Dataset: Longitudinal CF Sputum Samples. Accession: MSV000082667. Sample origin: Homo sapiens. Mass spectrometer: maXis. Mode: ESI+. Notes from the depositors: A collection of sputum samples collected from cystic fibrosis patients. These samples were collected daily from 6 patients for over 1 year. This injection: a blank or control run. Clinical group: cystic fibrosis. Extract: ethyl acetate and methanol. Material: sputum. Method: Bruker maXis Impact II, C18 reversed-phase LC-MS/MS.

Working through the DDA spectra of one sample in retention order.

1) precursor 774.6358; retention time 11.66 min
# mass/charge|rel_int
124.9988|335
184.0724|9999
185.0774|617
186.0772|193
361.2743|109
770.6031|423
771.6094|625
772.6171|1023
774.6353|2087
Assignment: Lipid: PC O-36:1 (C44H88NO7P, [M+H]+).

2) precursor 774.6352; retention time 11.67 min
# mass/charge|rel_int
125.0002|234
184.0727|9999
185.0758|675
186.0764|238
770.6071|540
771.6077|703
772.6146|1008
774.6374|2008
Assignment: [M+H]+ of PC O-36:1, C44H88NO7P (rule-based lipid annotation).

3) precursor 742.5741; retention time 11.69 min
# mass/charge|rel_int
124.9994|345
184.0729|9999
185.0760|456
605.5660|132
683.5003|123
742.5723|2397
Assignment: ether phosphatidylcholine; PC O-34:3; C42H80NO7P; [M+H]+. Only the total of carbons and double bonds is known.

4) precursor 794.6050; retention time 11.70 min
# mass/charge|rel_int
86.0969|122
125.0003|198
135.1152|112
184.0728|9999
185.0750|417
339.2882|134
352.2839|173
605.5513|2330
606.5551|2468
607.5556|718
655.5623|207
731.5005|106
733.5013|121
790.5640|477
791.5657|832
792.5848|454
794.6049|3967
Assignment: [M+H]+ of PC O-38:5, C46H84NO7P (rule-based lipid annotation).
Assigned peaks: 605.5513 C39H73O4+ | 794.6049 C46H85NO7P+ precursor

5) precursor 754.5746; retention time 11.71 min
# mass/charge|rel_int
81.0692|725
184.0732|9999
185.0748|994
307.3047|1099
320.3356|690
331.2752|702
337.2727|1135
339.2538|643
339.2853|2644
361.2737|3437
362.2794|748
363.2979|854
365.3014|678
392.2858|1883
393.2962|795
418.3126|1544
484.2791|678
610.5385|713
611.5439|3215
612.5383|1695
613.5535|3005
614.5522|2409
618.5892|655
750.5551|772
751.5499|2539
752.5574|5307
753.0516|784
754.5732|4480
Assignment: Composition C43H81NO7P+; not identified further. Class: Glycerophospholipids. Confidence 0.97.
Assigned peaks: 81.0692 C6H9+ | 337.2727 C21H37O3+ | 339.2538 C20H35O4+ | 339.2853 C21H39O3+ | 361.2737 C23H37O3+ | 365.3014 C23H41O3+ | 393.2962 C24H41O4+ | 484.2791 C25H43NO6P+ | 613.5535 C41H73O3+ | 614.5522 C40H72NO3+ | 754.5732 C43H81NO7P+ precursor

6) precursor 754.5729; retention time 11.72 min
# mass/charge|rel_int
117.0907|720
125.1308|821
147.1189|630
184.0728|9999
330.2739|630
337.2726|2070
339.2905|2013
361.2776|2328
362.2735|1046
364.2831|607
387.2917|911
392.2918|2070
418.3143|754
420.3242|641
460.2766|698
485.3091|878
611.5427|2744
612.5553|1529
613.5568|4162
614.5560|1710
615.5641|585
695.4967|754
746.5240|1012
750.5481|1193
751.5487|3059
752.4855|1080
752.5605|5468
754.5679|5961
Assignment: Composition C43H81NO7P+; not identified further. Confidence 0.97.
Assigned peaks: 117.0907 C6H13O2+ | 125.1308 C9H17+ | 337.2726 C21H37O3+ | 339.2905 C21H39O3+ | 364.2831 C22H38NO3+ | 420.3242 C22H47NO4P+ | 611.5427 C41H71O3+ | 613.5568 C41H73O3+ | 695.4967 C40H72O7P+

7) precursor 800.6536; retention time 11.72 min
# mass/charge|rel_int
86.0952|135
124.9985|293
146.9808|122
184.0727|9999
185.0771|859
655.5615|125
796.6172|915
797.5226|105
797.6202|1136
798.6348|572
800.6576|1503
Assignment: Lipid: PC O-38:2 (C46H90NO7P, [M+H]+).

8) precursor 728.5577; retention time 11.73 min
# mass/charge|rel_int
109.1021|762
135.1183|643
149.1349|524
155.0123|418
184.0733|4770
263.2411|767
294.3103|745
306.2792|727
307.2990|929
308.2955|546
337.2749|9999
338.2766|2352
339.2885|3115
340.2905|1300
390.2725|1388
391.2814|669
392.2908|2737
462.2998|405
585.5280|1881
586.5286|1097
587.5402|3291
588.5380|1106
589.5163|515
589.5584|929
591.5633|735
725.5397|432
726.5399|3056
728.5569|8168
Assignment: Composition C41H79NO7P+; not identified further. Class: Glycerophospholipids. Confidence 1.00.
Assigned peaks: 109.1021 C8H13+ | 306.2792 C20H36NO+ | 307.2990 C21H39O+ | 308.2955 C20H38NO+ | 337.2749 C21H37O3+ | 339.2885 C21H39O3+ | 390.2725 C20H41NO4P+ | 391.2814 C24H39O4+ | 462.2998 C23H45NO6P+ | 585.5280 C39H69O3+ | 586.5286 C35H73NO3P+ | 587.5402 C39H71O3+ | 589.5163 C38H69O4+ | 589.5584 C39H73O3+ | 728.5569 C41H79NO7P+ precursor

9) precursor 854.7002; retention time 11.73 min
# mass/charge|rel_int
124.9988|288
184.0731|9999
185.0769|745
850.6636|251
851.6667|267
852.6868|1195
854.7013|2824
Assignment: [M+H]+ of PC O-42:3, C50H96NO7P (rule-based lipid annotation).

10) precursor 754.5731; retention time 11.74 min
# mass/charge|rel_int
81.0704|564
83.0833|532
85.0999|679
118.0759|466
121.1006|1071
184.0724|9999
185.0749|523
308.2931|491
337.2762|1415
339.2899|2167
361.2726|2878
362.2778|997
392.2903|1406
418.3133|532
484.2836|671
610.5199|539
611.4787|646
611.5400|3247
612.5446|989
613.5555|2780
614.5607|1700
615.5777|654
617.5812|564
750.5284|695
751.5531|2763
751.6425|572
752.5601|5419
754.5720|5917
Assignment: Composition C43H81NO7P+; not identified further. Class: Glycerophospholipids. Confidence 0.97.
Assigned peaks: 81.0704 C6H9+ | 85.0999 C6H13+ | 121.1006 C9H13+ | 308.2931 C20H38NO+ | 339.2899 C21H39O3+ | 361.2726 C23H37O3+ | 484.2836 C25H43NO6P+ | 611.4787 C36H68O5P+ | 611.5400 C41H71O3+ | 613.5555 C41H73O3+ | 614.5607 C37H77NO3P+ | 754.5720 C43H81NO7P+ precursor

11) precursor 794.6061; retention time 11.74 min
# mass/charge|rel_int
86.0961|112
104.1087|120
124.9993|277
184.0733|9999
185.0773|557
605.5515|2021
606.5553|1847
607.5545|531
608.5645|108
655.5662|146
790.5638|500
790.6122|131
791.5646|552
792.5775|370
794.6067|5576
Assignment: Level 3: PC O-38:5 | C46H84NO7P | [M+H]+.
Assigned peaks: 605.5515 C39H73O4+ | 794.6067 C46H85NO7P+ precursor

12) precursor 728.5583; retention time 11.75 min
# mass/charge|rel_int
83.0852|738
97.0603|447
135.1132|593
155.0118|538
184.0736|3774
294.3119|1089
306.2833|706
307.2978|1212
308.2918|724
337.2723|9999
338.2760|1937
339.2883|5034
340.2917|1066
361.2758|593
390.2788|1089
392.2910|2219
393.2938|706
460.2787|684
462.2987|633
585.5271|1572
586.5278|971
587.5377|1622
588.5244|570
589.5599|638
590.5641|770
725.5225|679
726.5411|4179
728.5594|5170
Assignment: Composition C41H79NO7P+; not identified further. Class: Glycerophospholipids. Confidence 1.00.
Assigned peaks: 83.0852 C6H11+ | 307.2978 C21H39O+ | 308.2918 C20H38NO+ | 337.2723 C21H37O3+ | 339.2883 C21H39O3+ | 460.2787 C23H43NO6P+ | 462.2987 C23H45NO6P+ | 585.5271 C39H69O3+ | 586.5278 C35H73NO3P+ | 587.5377 C39H71O3+ | 728.5594 C41H79NO7P+ precursor

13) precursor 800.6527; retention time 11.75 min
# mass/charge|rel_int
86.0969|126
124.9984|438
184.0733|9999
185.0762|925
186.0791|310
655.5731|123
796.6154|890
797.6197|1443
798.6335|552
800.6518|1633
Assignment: ether phosphatidylcholine; PC O-38:2; C46H90NO7P; [M+H]+.
Assigned peaks: 124.9984 C2H6O4P+ | 800.6518 C46H91NO7P+ precursor

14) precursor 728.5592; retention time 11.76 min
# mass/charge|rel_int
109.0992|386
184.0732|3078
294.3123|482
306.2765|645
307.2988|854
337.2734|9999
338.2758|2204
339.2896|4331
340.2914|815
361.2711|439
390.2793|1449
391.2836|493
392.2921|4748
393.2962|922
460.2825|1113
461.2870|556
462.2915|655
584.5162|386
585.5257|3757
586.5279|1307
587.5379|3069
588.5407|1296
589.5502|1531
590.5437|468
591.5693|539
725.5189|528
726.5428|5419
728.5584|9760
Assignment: Composition C41H79NO7P+; not identified further. Class: Glycerophospholipids. Confidence 0.98.
Assigned peaks: 294.3123 C20H40N+ | 306.2765 C20H36NO+ | 307.2988 C21H39O+ | 337.2734 C21H37O3+ | 339.2896 C21H39O3+ | 361.2711 C23H37O3+ | 460.2825 C23H43NO6P+ | 585.5257 C39H69O3+ | 587.5379 C39H71O3+ | 591.5693 C39H75O3+ | 728.5584 C41H79NO7P+ precursor

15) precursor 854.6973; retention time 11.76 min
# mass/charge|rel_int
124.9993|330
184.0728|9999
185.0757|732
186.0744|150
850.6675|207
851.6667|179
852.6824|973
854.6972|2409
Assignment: Lipid: PC O-42:3 (C50H96NO7P, [M+H]+).

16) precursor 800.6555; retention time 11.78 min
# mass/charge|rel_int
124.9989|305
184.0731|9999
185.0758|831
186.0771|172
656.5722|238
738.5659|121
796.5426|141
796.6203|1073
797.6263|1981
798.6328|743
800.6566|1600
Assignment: Lipid: PC O-38:2 (C46H90NO7P, [M+H]+).

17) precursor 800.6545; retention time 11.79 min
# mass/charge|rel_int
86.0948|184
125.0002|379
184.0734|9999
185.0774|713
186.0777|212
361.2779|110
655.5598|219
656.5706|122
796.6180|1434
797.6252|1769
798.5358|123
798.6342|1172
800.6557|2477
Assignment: Level 3: PC O-38:2 | C46H90NO7P | [M+H]+.

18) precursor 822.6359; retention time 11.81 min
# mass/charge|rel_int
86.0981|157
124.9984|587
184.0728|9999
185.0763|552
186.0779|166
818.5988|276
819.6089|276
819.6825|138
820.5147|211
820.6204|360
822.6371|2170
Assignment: [M+H]+ of PC O-40:5, C48H88NO7P (rule-based lipid annotation).
Assigned peaks: 124.9984 C2H6O4P+ | 822.6371 C48H89NO7P+ precursor

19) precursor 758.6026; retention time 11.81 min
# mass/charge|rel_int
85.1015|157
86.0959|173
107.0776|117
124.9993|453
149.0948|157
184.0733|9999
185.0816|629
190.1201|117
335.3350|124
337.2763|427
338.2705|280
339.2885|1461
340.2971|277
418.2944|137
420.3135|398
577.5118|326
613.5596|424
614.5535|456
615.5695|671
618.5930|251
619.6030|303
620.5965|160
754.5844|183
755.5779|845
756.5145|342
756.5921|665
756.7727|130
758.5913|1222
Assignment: Composition C43H85NO7P+; not identified further. Class: Glycerophospholipids. Confidence 0.94.
Assigned peaks: 124.9993 C2H6O4P+ | 185.0816 C9H13O4+ | 339.2885 C21H39O3+ | 615.5695 C41H75O3+

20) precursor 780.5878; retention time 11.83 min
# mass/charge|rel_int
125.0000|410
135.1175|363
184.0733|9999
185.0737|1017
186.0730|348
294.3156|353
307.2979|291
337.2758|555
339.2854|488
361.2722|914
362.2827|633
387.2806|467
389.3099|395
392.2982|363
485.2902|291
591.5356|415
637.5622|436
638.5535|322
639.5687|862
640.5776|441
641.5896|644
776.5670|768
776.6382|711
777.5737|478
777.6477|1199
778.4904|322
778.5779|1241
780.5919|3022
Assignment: Composition C43H84NNaO7P+; not identified further. Class: Glycerophospholipids. Another ion of the same compound would help confirm this. Confidence 0.91.
Assigned peaks: 639.5687 C41H76NaO3+ | 780.5919 C43H84NNaO7P+ precursor
